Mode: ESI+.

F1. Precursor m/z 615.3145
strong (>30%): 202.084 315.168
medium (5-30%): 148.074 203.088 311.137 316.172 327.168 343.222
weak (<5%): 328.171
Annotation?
C33H44N4NaO6+; most likely C33H44N4O6 as [M+Na]+. No structure assigned. Class: Tetrapyrroles and derivatives. Estimated probability 0.96. Observed at 5.7 min.
Peak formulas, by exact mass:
- 311.137 C16H20N2NaO3+
- 202.084 C10H13NNaO2+
- 148.074 C7H11NNaO+
Structure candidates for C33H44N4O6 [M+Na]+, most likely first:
- C=CC1=C(C)C(Cc2[nH]c(CC3=C(CCC(=O)O)C(C)C(=CC4NC(=O)C(C)C4CC)N3)c(CCC(=O)O)c2C)NC1=O 0.14
- not listed 0.86

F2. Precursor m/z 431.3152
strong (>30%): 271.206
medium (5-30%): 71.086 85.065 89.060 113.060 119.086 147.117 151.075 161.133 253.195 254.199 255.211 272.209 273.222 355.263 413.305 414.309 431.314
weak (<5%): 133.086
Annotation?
Ion formula C27H43O4+; adduct and structure open. Class: Steroids and steroid derivatives. Estimated probability 1.00. Observed at 6.0 min.
Peak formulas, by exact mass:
- 431.314 precursor
- 413.305 C27H41O3+ (H2O lost)
- 355.263 C24H35O2+ (C3H8O2 lost)
- 273.222 C19H29O+
- 271.206 C19H27O+
- 255.211 C19H27+
- 253.195 C19H25+
- 161.133 C12H17+
- 151.075 C9H11O2+
- 147.117 C11H15+
- 119.086 C9H11+
- 113.060 C6H9O2+
- 85.065 C5H9O+
- 71.086 C5H11+

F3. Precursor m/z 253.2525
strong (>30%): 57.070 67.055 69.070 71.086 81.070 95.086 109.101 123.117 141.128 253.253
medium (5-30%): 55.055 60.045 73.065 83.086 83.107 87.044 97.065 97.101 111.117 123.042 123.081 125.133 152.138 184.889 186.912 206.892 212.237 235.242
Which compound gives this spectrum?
Ion formula C17H33O+; adduct and structure open. Class: Fatty Acyls. Estimated probability 1.00. Observed at 6.1 min.
Peak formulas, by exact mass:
- 253.253 precursor
- 235.242 C17H31+ (H2O lost)
- 141.128 C9H17O+
- 125.133 C9H17+
- 123.117 C9H15+
- 111.117 C8H15+
- 109.101 C8H13+
- 97.101 C7H13+
- 97.065 C6H9O+
- 95.086 C7H11+
- 83.086 C6H11+
- 81.070 C6H9+
- 73.065 C4H9O+
- 71.086 C5H11+
- 69.070 C5H9+
- 67.055 C5H7+
- 57.070 C4H9+
- 55.055 C4H7+

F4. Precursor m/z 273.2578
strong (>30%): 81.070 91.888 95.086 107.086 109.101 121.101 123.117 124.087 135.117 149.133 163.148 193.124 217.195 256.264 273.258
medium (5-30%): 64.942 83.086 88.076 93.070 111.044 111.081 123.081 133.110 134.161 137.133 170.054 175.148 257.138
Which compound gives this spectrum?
Ion formula C20H33+; adduct and structure open. Estimated probability 0.99. Observed at 6.9 min.
Peak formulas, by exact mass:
- 273.258 precursor
- 217.195 C16H25+ (C4H8 lost)
- 175.148 C13H19+ (C7H14 lost)
- 163.148 C12H19+
- 149.133 C11H17+
- 137.133 C10H17+
- 135.117 C10H15+
- 123.117 C9H15+
- 121.101 C9H13+
- 109.101 C8H13+
- 107.086 C8H11+
- 95.086 C7H11+
- 93.070 C7H9+
- 83.086 C6H11+
- 81.070 C6H9+

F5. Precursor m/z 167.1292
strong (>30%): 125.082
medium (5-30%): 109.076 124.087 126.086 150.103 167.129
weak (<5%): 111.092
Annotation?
Ion formula C8H15N4+; adduct and structure open. Estimated probability 1.00. Observed at 8.2 min.
Peak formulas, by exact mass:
- 167.129 precursor
- 150.103 C8H12N3+ (NH3 lost)
- 125.082 C5H9N4+ (C3H6 lost)
- 124.087 C6H10N3+ (C2H5N lost)
- 111.092 C6H11N2+ (C2H4N2 lost)
- 109.076 C6H9N2+ (C2H6N2 lost)

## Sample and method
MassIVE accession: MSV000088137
